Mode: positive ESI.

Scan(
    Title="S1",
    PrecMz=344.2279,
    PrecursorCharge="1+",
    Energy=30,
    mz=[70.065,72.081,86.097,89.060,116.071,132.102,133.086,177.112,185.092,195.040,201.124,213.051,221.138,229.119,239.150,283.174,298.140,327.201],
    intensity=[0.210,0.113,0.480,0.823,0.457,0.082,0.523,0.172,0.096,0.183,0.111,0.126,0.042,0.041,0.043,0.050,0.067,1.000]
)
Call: Ion formula C14H34NO8+; adduct and structure open. Class: Organooxygen compounds. (p = 1.00). RT = 6.2 min.
Peaks:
  327.201 = C14H31O8+ loss of NH3
  283.174 = C12H27O7+ loss of C2H7NO
  239.150 = C10H23O6+ loss of C4H11NO2
  177.112 = C8H17O4+ loss of C6H17NO4
  133.086 = C6H13O3+
  89.060 = C4H9O2+

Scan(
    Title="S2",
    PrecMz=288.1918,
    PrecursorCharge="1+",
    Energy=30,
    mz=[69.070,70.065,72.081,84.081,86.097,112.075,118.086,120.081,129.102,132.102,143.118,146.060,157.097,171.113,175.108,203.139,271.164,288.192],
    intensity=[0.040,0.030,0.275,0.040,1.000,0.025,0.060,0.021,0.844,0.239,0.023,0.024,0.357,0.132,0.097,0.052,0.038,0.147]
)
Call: C13H26N3O4+; most likely C13H25N3O4 as [M+H]+. No structure assigned. Class: Carboxylic acids and derivatives. (p = 0.96). RT = 6.3 min.
Peaks:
  288.192 = precursor
  203.139 = C9H19N2O3+ loss of C4H7NO
  175.108 = C7H15N2O3+ loss of C6H11NO
  171.113 = C8H15N2O2+ loss of C5H11NO2
  157.097 = C7H13N2O2+ loss of C6H13NO2
  132.102 = C6H14NO2+ loss of C7H12N2O2
  129.102 = C6H13N2O+ loss of C7H13NO3
  118.086 = C5H12NO2+ loss of C8H14N2O2
  86.097 = C5H12N+
  84.081 = C5H10N+
  72.081 = C4H10N+
Candidates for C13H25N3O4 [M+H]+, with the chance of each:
  Gly-Val-Leu, CC(C)CC(NC(=O)C(NC(=O)CN)C(C)C)C(=O)O (0.32)
  Gly-Val-Ile, CCC(C)C(NC(=O)C(NC(=O)CN)C(C)C)C(=O)O (0.07)
  not listed (0.61)

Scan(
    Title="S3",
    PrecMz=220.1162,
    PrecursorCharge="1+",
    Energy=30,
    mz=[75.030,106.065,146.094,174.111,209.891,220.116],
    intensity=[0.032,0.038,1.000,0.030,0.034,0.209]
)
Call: No annotation. RT = 6.1 min

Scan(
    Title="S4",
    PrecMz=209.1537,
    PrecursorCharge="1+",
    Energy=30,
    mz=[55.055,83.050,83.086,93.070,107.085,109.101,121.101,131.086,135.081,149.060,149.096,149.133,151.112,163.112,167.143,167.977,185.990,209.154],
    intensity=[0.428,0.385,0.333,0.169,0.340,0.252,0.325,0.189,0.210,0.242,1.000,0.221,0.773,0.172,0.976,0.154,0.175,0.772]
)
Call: Ion formula C13H21O2+; adduct and structure open. (p = 1.00). RT = 6.2 min.
Peaks:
  209.154 = precursor
  167.143 = C11H19O+ loss of C2H2O
  163.112 = C11H15O+ loss of C2H6O
  151.112 = C10H15O+ loss of C3H6O
  149.133 = C11H17+ loss of C2H4O2
  149.096 = C10H13O+ loss of C3H8O
  135.081 = C9H11O+ loss of C4H10O
  131.086 = C10H11+ loss of C3H10O2
  121.101 = C9H13+ loss of C4H8O2
  109.101 = C8H13+ loss of C5H8O2
  107.085 = C8H11+ loss of C5H10O2
  93.070 = C7H9+ loss of C6H12O2
  83.086 = C6H11+ loss of C7H10O2
  83.050 = C5H7O+ loss of C8H14O
  55.055 = C4H7+ loss of C9H14O2

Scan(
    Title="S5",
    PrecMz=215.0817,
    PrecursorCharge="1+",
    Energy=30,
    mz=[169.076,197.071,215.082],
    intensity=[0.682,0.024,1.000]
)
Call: C12H11N2O2+; most likely C12H10N2O2 as [M+H]+. No structure assigned. (p = 0.86). RT = 6.0 min.
Peaks:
  215.082 = precursor
  169.076 = C11H9N2+ loss of CH2O2
Candidates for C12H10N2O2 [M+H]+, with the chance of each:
  4,9-dihydro-3H-pyrido[3,4-b]indole-3-carboxylic acid, O=C(O)C1Cc2c([nH]c3ccccc23)C=N1 (0.32)
  not listed (0.68)

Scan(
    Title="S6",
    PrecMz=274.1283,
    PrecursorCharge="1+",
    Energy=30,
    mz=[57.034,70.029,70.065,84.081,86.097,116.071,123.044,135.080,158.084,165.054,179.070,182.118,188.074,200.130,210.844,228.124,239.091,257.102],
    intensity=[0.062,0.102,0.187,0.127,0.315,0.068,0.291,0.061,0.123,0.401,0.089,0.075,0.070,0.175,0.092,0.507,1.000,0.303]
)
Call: Best ion formula, uncertain: C12H20NO6+. (p = 0.89). RT = 6.2 min.
Peaks:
  257.102 = C12H17O6+ loss of NH3
  239.091 = C12H15O5+ loss of H2O + NH3
  228.124 = C11H18NO4+ loss of CH2O2
  182.118 = C10H16NO2+ loss of C2H4O4
  179.070 = C10H11O3+ loss of C2H9NO3
  165.054 = C9H9O3+ loss of C3H11NO3
  135.080 = C9H11O+ loss of C3H9NO5
  123.044 = C7H7O2+ loss of C5H13NO4
  116.071 = C5H10NO2+ loss of C7H10O4
  86.097 = C5H12N+ loss of C7H8O6
  84.081 = C5H10N+ loss of C7H10O6
  70.065 = C4H8N+
  70.029 = C3H4NO+
  57.034 = C3H5O+

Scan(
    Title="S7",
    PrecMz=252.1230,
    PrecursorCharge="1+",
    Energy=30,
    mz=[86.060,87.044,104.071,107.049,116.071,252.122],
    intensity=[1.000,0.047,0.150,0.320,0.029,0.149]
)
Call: C13H18NO4+; most likely C13H17NO4 as [M+H]+. No structure assigned. Class: Carboxylic acids and derivatives. (p = 0.98). RT = 6.2 min.
Peaks:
  252.122 = precursor
  107.049 = C7H7O+ loss of C6H11NO3
  104.071 = C4H10NO2+ loss of C9H8O2
  87.044 = C4H7O2+ loss of C9H11NO2
  86.060 = C4H8NO+ loss of C9H10O3
Candidates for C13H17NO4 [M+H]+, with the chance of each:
  O=C(O)CCCNC(=O)CCc1ccc(O)cc1 (in silico) (0.21)
  not listed (0.79)

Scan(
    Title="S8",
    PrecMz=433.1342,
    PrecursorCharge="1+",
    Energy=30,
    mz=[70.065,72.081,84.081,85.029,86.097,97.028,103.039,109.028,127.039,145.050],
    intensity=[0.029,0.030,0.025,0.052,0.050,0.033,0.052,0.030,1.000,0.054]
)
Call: C18H25O12+; most likely C18H24O12 as [M+H]+. No structure assigned. Class: Saccharolipids. (p = 0.96). RT = 6.3 min.
Peaks:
  145.050 = C6H9O4+
  127.039 = C6H7O3+
  103.039 = C4H7O3+
  85.029 = C4H5O2+
Candidates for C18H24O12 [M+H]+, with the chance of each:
  Licoagroside B, Cc1occc(=O)c1OC1OC(COC(=O)CC(C)(O)CC(=O)O)C(O)C(O)C1O (0.30)
  not listed (0.70)

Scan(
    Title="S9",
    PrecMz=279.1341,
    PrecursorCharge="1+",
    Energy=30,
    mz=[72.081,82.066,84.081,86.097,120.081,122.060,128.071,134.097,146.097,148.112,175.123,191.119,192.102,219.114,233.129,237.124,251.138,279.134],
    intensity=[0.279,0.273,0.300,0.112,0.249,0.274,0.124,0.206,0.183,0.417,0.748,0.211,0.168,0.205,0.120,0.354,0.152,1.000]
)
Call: Best ion formula, uncertain: C14H19N2O4+. (p = 0.52). RT = 6.0 min.
Peaks:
  279.134 = precursor
  251.138 = C13H19N2O3+ loss of CO
  237.124 = C12H17N2O3+ loss of C2H2O
  233.129 = C13H17N2O2+ loss of CH2O2
  219.114 = C12H15N2O2+ loss of C2H4O2
  192.102 = C11H14NO2+ loss of C3H5NO2
  191.119 = C11H15N2O+ loss of C3H4O3
  175.123 = C11H15N2+ loss of C3H4O4
  148.112 = C10H14N+ loss of C4H5NO4
  146.097 = C10H12N+ loss of C4H7NO4
  134.097 = C9H12N+ loss of C5H7NO4
  128.071 = C6H10NO2+ loss of C8H9NO2
  122.060 = C7H8NO+ loss of C7H11NO3
  120.081 = C8H10N+ loss of C6H9NO4
  86.097 = C5H12N+ loss of C9H7NO4
  84.081 = C5H10N+ loss of C9H9NO4
  82.066 = C5H8N+ loss of C9H11NO4
  72.081 = C4H10N+

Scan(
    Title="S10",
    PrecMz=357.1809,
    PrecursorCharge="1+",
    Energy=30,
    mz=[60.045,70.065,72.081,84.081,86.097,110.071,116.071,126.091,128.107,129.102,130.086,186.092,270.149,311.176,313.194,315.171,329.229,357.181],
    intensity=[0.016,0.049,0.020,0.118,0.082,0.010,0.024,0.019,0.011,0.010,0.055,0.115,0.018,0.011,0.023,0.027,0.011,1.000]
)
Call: Best ion formula, uncertain: C20H25N2O4+. (p = 0.74). RT = 6.0 min.
Peaks:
  357.181 = precursor
  315.171 = C18H23N2O3+ loss of C2H2O
  311.176 = C19H23N2O2+ loss of CH2O2
  270.149 = C17H20NO2+ loss of C3H5NO2
  186.092 = C12H12NO+ loss of C8H13NO3
  130.086 = C6H12NO2+
  129.102 = C6H13N2O+
  128.107 = C7H14NO+
  126.091 = C7H12NO+
  116.071 = C5H10NO2+
  86.097 = C5H12N+
  84.081 = C5H10N+
  72.081 = C4H10N+
  70.065 = C4H8N+
  60.045 = C2H6NO+
Candidates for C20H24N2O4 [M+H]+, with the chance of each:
  Cc1coc2c(O)cc3c(c12)OC1(N2CCCCC2)C(=O)NCCCC31 (0.11)
  not listed (0.89)

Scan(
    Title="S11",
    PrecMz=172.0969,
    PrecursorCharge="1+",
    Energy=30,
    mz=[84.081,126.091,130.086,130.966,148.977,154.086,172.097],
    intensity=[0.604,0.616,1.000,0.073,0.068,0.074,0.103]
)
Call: Ion formula C8H14NO3+; adduct and structure open. Class: Carboxylic acids and derivatives. (p = 1.00). RT = 6.2 min.
Peaks:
  172.097 = precursor
  154.086 = C8H12NO2+ loss of H2O
  130.086 = C6H12NO2+ loss of C2H2O
  126.091 = C7H12NO+ loss of CH2O2
  84.081 = C5H10N+ loss of C3H4O3

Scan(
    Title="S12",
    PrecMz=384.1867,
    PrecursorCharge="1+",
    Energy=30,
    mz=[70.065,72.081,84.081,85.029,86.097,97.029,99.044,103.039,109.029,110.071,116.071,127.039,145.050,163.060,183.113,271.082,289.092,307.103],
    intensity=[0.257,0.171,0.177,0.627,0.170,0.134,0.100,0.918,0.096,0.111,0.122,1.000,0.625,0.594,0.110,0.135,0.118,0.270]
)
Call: Ion formula C15H30NO10+; adduct and structure open. Class: Saccharolipids. (p = 1.00). RT = 6.0 min.
Peaks:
  307.103 = C12H19O9+ loss of C3H11NO
  289.092 = C12H17O8+ loss of C3H13NO2
  271.082 = C12H15O7+ loss of C3H15NO3
  163.060 = C6H11O5+
  145.050 = C6H9O4+
  127.039 = C6H7O3+
  109.029 = C6H5O2+
  103.039 = C4H7O3+
  99.044 = C5H7O2+
  97.029 = C5H5O2+
  85.029 = C4H5O2+

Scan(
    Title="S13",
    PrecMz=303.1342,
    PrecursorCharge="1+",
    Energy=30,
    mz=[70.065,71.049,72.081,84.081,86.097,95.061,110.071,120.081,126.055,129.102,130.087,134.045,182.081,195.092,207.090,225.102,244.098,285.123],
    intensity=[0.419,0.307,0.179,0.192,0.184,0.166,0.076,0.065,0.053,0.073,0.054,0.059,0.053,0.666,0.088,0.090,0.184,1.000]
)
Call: Not annotated. RT = 6.1 min

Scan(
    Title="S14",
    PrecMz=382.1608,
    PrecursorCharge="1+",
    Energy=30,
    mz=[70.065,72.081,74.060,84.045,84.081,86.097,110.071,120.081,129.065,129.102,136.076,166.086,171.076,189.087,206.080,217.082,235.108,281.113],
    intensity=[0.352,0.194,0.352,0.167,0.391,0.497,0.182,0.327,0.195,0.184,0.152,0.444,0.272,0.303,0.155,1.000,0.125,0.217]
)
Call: C17H24N3O7+; most likely C17H23N3O7 as [M+H]+. No structure assigned. (p = 0.93). RT = 6.2 min.
Peaks:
  281.113 = C13H17N2O5+ loss of C4H7NO2
  235.108 = C12H15N2O3+ loss of C5H9NO4
  217.082 = C8H13N2O5+ loss of C9H11NO2
  189.087 = C7H13N2O4+ loss of C10H11NO3
  171.076 = C7H11N2O3+
  166.086 = C9H12NO2+
  136.076 = C8H10NO+
  129.102 = C6H13N2O+
  129.065 = C5H9N2O2+
  120.081 = C8H10N+
  110.071 = C5H8N3+
  86.097 = C5H12N+
  84.081 = C5H10N+
  84.045 = C4H6NO+
  74.060 = C3H8NO+
  72.081 = C4H10N+
  70.065 = C4H8N+
Candidates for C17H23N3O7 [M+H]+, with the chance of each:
  Asp-Thr-Phe, CC(O)C(NC(=O)C(N)CC(=O)O)C(=O)NC(Cc1ccccc1)C(=O)O (0.09)
  Ser-Glu-Phe, NC(CO)C(=O)NC(CCC(=O)O)C(=O)NC(Cc1ccccc1)C(=O)O (0.07)
  Glu-Ser-Phe, NC(CCC(=O)O)C(=O)NC(CO)C(=O)NC(Cc1ccccc1)C(=O)O (0.04)
  not listed (0.80)

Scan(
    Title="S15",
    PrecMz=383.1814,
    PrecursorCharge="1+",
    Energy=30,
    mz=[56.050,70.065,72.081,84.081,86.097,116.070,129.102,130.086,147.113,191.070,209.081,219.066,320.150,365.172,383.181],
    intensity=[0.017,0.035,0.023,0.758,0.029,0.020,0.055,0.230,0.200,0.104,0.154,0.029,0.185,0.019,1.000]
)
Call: C18H27N2O7+; most likely C18H26N2O7 as [M+H]+. No structure assigned. Class: Carboxylic acids and derivatives. (p = 0.72). RT = 6.1 min.
Peaks:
  383.181 = precursor
  320.150 = C17H22NO5+ loss of CH5NO2
  209.081 = C11H13O4+ loss of C7H14N2O3
  191.070 = C11H11O3+ loss of C7H16N2O4
  147.113 = C6H15N2O2+
  130.086 = C6H12NO2+
  129.102 = C6H13N2O+
  84.081 = C5H10N+
  70.065 = C4H8N+

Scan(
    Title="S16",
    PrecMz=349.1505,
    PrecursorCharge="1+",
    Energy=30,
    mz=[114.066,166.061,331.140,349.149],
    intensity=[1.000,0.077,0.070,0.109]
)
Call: Best formula C16H20N4O5 as [M+H]+; not identified further. RT = 6.2 min.
Peaks:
  349.149 = precursor
  331.140 = C16H19N4O4+ loss of H2O
  166.061 = C7H8N3O2+ loss of C9H13NO3
  114.066 = C4H8N3O+

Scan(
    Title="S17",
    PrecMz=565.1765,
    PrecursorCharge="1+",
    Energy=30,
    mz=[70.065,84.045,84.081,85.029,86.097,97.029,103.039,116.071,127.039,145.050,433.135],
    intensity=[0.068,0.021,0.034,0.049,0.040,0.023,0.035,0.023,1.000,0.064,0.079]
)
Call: C23H33O16+; most likely C23H32O16 as [M+H]+. No structure assigned. (p = 0.95). RT = 6.2 min.
Peaks:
  433.135 = C18H25O12+ loss of C5H8O4
  145.050 = C6H9O4+
  127.039 = C6H7O3+
  85.029 = C4H5O2+
Candidates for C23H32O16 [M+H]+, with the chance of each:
  Cc1occc(=O)c1OC1OC(COC(=O)CC(C)(O)CC(=O)O)C(O)C(O)C1OC1OCC(O)(CO)C1O (0.44)
  not listed (0.56)

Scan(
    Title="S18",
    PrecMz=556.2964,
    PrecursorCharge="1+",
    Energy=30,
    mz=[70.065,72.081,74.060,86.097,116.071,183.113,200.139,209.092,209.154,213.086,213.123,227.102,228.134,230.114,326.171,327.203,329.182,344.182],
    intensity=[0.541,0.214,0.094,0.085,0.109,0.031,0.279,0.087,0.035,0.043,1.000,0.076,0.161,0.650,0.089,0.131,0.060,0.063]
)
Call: C25H42N5O9+; most likely C25H41N5O9 as [M+H]+. No structure assigned. Class: Polypeptides. (p = 0.94). RT = 6.2 min.
Peaks:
  344.182 = C15H26N3O6+
  329.182 = C14H25N4O5+
  326.171 = C15H24N3O5+
  230.114 = C9H16N3O4+
  228.134 = C10H18N3O3+
  227.102 = C10H15N2O4+
  213.123 = C10H17N2O3+
  213.086 = C9H13N2O4+
  209.092 = C10H13N2O3+
  200.139 = C9H18N3O2+
  116.071 = C5H10NO2+
  86.097 = C5H12N+
  74.060 = C3H8NO+
  72.081 = C4H10N+
  70.065 = C4H8N+
Candidates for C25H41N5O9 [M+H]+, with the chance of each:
  CC(=O)NC(C(=O)NC(C(=O)NC(C(=O)N1CCCC1C(=O)N1CCCC1C(=O)O)C(C)C)C(C)O)C(C)O (in silico) (0.20)
  not listed (0.80)

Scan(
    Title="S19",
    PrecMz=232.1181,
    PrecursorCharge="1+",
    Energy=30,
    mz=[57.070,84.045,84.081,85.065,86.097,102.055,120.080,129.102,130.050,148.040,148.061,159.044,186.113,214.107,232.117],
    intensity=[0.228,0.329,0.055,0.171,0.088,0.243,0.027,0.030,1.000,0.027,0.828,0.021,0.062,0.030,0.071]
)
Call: C10H18NO5+; most likely C10H17NO5 as [M+H]+. No structure assigned. Class: Carboxylic acids and derivatives. (p = 0.99). RT = 6.3 min.
Peaks:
  232.117 = precursor
  186.113 = C9H16NO3+ loss of CH2O2
  148.061 = C5H10NO4+ loss of C5H8O
  130.050 = C5H8NO3+ loss of C5H10O2
  102.055 = C4H8NO2+ loss of C6H10O3
  86.097 = C5H12N+ loss of C5H6O5
  85.065 = C5H9O+ loss of C5H9NO4
  84.081 = C5H10N+ loss of C5H8O5
  84.045 = C4H6NO+ loss of C6H12O4
  57.070 = C4H9+ loss of C6H9NO5
Candidates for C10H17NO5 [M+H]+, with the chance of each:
  CC(C)CC(=O)NC(CCC(=O)O)C(=O)O (0.32)
  Glu-C5:0, CCCCC(=O)NC(CCC(=O)O)C(=O)O (in silico) (0.03)
  not listed (0.65)

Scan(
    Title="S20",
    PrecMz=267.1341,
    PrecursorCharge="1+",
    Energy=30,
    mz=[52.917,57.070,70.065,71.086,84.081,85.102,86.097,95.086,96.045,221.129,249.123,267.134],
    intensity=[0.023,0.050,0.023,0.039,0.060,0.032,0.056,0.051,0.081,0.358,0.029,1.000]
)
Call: Ion formula C13H19N2O4+; adduct and structure open. Class: Carboxylic acids and derivatives. (p = 0.98). RT = 6.0 min.
Peaks:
  267.134 = precursor
  249.123 = C13H17N2O3+ loss of H2O
  221.129 = C12H17N2O2+ loss of CH2O2
  96.045 = C5H6NO+ loss of C8H13NO3
  95.086 = C7H11+ loss of C6H8N2O4
  86.097 = C5H12N+ loss of C8H7NO4
  85.102 = C6H13+ loss of C7H6N2O4
  84.081 = C5H10N+ loss of C8H9NO4
  71.086 = C5H11+ loss of C8H8N2O4
  70.065 = C4H8N+ loss of C9H11NO4
  57.070 = C4H9+

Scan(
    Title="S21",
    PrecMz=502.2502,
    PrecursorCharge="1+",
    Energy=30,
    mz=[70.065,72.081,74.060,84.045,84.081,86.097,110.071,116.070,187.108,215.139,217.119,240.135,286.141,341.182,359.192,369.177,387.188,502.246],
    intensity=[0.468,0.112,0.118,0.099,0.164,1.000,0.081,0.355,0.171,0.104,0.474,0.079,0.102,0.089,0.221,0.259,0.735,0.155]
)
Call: C21H36N5O9+; most likely C21H35N5O9 as [M+H]+. No structure assigned. Class: Polypeptides. (p = 0.98). RT = 6.1 min.
Peaks:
  502.246 = precursor
  387.188 = C16H27N4O7+ loss of C5H9NO2
  369.177 = C16H25N4O6+ loss of C5H11NO3
  359.192 = C15H27N4O6+ loss of C6H9NO3
  286.141 = C12H20N3O5+
  240.135 = C11H18N3O3+
  217.119 = C9H17N2O4+
  215.139 = C10H19N2O3+
  187.108 = C8H15N2O3+
  116.070 = C5H10NO2+
  110.071 = C5H8N3+
  86.097 = C5H12N+
  84.081 = C5H10N+
  84.045 = C4H6NO+
  74.060 = C3H8NO+
  72.081 = C4H10N+
  70.065 = C4H8N+

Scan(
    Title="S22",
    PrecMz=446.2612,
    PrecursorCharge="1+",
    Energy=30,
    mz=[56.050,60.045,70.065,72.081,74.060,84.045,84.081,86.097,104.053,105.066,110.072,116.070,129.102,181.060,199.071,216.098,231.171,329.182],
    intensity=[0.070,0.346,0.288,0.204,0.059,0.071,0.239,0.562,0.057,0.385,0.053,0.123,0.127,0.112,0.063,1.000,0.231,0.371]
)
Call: C19H36N5O7+; most likely C19H35N5O7 as [M+H]+. No structure assigned. Class: Carboxylic acids and derivatives. (p = 0.97). RT = 6.0 min.
Peaks:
  329.182 = C14H25N4O5+ loss of C5H11NO2
  231.171 = C11H23N2O3+
  216.098 = C8H14N3O4+
  199.071 = C8H11N2O4+
  181.060 = C8H9N2O3+
  129.102 = C6H13N2O+
  116.070 = C5H10NO2+
  110.072 = C5H8N3+
  105.066 = C3H9N2O2+
  86.097 = C5H12N+
  84.081 = C5H10N+
  84.045 = C4H6NO+
  74.060 = C3H8NO+
  72.081 = C4H10N+
  70.065 = C4H8N+
  60.045 = C2H6NO+
  56.050 = C3H6N+
Candidates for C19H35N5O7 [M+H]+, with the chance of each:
  CC(C)CC(NC(=O)C(CCC(N)=O)NC(=O)C(N)CO)C(=O)NC(C(=O)O)C(C)C (in silico) (0.10)
  not listed (0.90)

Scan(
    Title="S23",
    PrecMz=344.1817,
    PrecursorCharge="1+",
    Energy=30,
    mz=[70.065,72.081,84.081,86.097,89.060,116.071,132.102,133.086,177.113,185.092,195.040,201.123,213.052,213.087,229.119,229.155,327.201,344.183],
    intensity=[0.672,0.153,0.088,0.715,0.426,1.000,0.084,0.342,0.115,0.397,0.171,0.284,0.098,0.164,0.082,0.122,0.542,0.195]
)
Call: C15H26N3O6+; most likely C15H25N3O6 as [M+H]+. No structure assigned. (p = 1.00). RT = 6.1 min.
Peaks:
  344.183 = precursor
  229.155 = C11H21N2O3+ loss of C4H5NO3
  229.119 = C10H17N2O4+ loss of C5H9NO2
  213.087 = C9H13N2O4+ loss of C6H13NO2
  201.123 = C9H17N2O3+ loss of C6H9NO3
  185.092 = C8H13N2O3+ loss of C7H13NO3
  177.113 = C8H17O4+ loss of C7H9N3O2
  133.086 = C6H13O3+
  132.102 = C6H14NO2+
  116.071 = C5H10NO2+
  89.060 = C4H9O2+
  86.097 = C5H12N+
  84.081 = C5H10N+
  72.081 = C4H10N+
  70.065 = C4H8N+

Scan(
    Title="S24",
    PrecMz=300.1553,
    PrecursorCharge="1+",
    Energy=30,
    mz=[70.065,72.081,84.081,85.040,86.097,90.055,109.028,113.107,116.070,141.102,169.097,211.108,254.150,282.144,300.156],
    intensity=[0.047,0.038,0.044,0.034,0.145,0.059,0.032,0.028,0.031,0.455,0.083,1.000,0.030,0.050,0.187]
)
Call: C13H22N3O5+; most likely C13H21N3O5 as [M+H]+. No structure assigned. Class: Carboxylic acids and derivatives. (p = 0.85). RT = 6.2 min.
Peaks:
  300.156 = precursor
  282.144 = C13H20N3O4+ loss of H2O
  211.108 = C10H15N2O3+ loss of C3H7NO2
  169.097 = C8H13N2O2+ loss of C5H9NO3
  141.102 = C7H13N2O+ loss of C6H9NO4
  90.055 = C3H8NO2+
  86.097 = C5H12N+
  84.081 = C5H10N+
  70.065 = C4H8N+

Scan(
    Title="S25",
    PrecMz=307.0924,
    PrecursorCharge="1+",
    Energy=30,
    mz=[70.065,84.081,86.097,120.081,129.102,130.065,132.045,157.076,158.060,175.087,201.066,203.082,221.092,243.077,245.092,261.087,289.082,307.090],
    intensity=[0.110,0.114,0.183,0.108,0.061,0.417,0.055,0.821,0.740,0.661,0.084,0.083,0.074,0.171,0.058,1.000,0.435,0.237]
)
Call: C14H15N2O6+; most likely C14H14N2O6 as [M+H]+. No structure assigned. (p = 0.96). RT = 6.2 min.
Peaks:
  307.090 = precursor
  289.082 = C14H13N2O5+ loss of H2O
  261.087 = C13H13N2O4+ loss of CH2O2
  245.092 = C13H13N2O3+ loss of CH2O3
  243.077 = C13H11N2O3+ loss of CH2O2 + H2O
  221.092 = C11H13N2O3+ loss of C3H2O3
  203.082 = C11H11N2O2+ loss of C3H4O4
  201.066 = C11H9N2O2+ loss of C3H6O4
  175.087 = C10H11N2O+ loss of C4H4O5
  158.060 = C10H8NO+ loss of C4H7NO5
  157.076 = C10H9N2+ loss of C4H6O6
  132.045 = C8H6NO+ loss of C6H9NO5
  130.065 = C9H8N+ loss of C5H7NO6
  120.081 = C8H10N+ loss of C6H5NO6
  84.081 = C5H10N+
  70.065 = C4H8N+

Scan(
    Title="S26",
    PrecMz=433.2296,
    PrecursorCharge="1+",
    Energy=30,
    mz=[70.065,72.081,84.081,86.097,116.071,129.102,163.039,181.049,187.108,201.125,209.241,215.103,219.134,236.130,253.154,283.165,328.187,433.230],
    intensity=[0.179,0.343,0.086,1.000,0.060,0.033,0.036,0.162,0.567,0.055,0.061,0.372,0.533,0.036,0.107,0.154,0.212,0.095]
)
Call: C18H33N4O8+; most likely C18H32N4O8 as [M+H]+. No structure assigned. Class: Polypeptides. (p = 0.97). RT = 6.1 min.
Peaks:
  433.230 = precursor
  328.187 = C15H26N3O5+ loss of C3H7NO3
  283.165 = C14H23N2O4+ loss of C4H10N2O4
  253.154 = C13H21N2O3+ loss of C5H12N2O5
  219.134 = C9H19N2O4+
  215.103 = C9H15N2O4+
  187.108 = C8H15N2O3+
  181.049 = C9H9O4+
  116.071 = C5H10NO2+
  86.097 = C5H12N+
  84.081 = C5H10N+
  72.081 = C4H10N+
  70.065 = C4H8N+
Candidates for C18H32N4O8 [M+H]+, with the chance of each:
  CCC(C)C(NC(=O)C(NC(=O)C(N)CC(=O)O)C(C)C)C(=O)NC(CO)C(=O)O (in silico) (0.06)
  CC(C)CC(NC(=O)C(NC(=O)C(N)CC(=O)O)C(C)C)C(=O)NC(CO)C(=O)O (in silico) (0.04)
  not listed (0.90)

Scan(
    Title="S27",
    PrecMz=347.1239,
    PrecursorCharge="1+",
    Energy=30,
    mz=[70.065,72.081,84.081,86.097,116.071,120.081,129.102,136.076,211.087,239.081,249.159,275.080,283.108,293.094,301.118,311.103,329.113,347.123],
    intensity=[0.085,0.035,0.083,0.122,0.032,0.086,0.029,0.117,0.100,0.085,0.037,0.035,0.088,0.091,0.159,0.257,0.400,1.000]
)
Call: Best ion formula, uncertain: C17H19N2O6+. (p = 0.69). RT = 6.3 min.
Peaks:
  347.123 = precursor
  329.113 = C17H17N2O5+ loss of H2O
  311.103 = C17H15N2O4+ loss of 2 H2O
  301.118 = C16H17N2O4+ loss of CH2O2
  283.108 = C16H15N2O3+ loss of CH2O2 + H2O
  239.081 = C14H11N2O2+ loss of C3H8O4
  211.087 = C13H11N2O+ loss of C4H8O5
  136.076 = C8H10NO+
  129.102 = C6H13N2O+
  120.081 = C8H10N+
  116.071 = C5H10NO2+
  86.097 = C5H12N+
  84.081 = C5H10N+
  72.081 = C4H10N+
  70.065 = C4H8N+
Candidates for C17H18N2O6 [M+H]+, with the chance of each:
  O=C(O)c1cc2c([nH]c3ccccc32)c(C(O)CC(O)C(O)CO)n1 (in silico) (0.11)
  not listed (0.89)

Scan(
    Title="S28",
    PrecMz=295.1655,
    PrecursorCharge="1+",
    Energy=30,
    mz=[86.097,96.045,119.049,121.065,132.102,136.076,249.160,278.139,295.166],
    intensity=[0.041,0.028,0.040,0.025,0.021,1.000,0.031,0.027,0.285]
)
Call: [M+H]+, C15H22N2O4, CC(C)CC(NC(=O)C(N)Cc1ccc(O)cc1)C(=O)O, H-Tyr-Leu-OH [level 2] Ambiguous: H-Tyr-Ile-OH (CCC(C)C(NC(=O)C(N)Cc1ccc(O)cc1)C(=O)O) fits too. (Organic acids and derivatives > Carboxylic acids and derivatives). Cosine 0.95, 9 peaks. RT = 6.0 min.
Peaks:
  295.166 = precursor
  278.139 = C15H20NO4+ loss of NH3
  249.160 = C14H21N2O2+ loss of CH2O2
  136.076 = C8H10NO+ loss of C7H13NO3
  132.102 = C6H14NO2+ loss of C9H9NO2
  121.065 = C8H9O+ loss of C7H14N2O3
  119.049 = C8H7O+ loss of C7H16N2O3
  86.097 = C5H12N+

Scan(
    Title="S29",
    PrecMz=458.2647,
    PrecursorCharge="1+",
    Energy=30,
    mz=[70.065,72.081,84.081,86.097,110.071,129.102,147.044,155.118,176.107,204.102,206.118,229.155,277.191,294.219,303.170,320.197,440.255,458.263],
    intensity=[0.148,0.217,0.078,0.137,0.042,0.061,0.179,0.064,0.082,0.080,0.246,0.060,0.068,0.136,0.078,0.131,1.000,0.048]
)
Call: C25H36N3O5+; most likely C25H35N3O5 as [M+H]+. No structure assigned. (p = 0.93). RT = 6.2 min.
Peaks:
  458.263 = precursor
  440.255 = C25H34N3O4+ loss of H2O
  320.197 = C17H26N3O3+ loss of C8H10O2
  303.170 = C17H23N2O3+ loss of C8H13NO2
  277.191 = C16H25N2O2+ loss of C9H11NO3
  229.155 = C11H21N2O3+
  206.118 = C12H16NO2+
  204.102 = C12H14NO2+
  176.107 = C11H14NO+
  155.118 = C8H15N2O+
  147.044 = C9H7O2+
  129.102 = C6H13N2O+
  110.071 = C5H8N3+
  86.097 = C5H12N+
  84.081 = C5H10N+
  72.081 = C4H10N+
  70.065 = C4H8N+

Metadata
Instrument: Thermo Q Exactive Orbitrap
Sample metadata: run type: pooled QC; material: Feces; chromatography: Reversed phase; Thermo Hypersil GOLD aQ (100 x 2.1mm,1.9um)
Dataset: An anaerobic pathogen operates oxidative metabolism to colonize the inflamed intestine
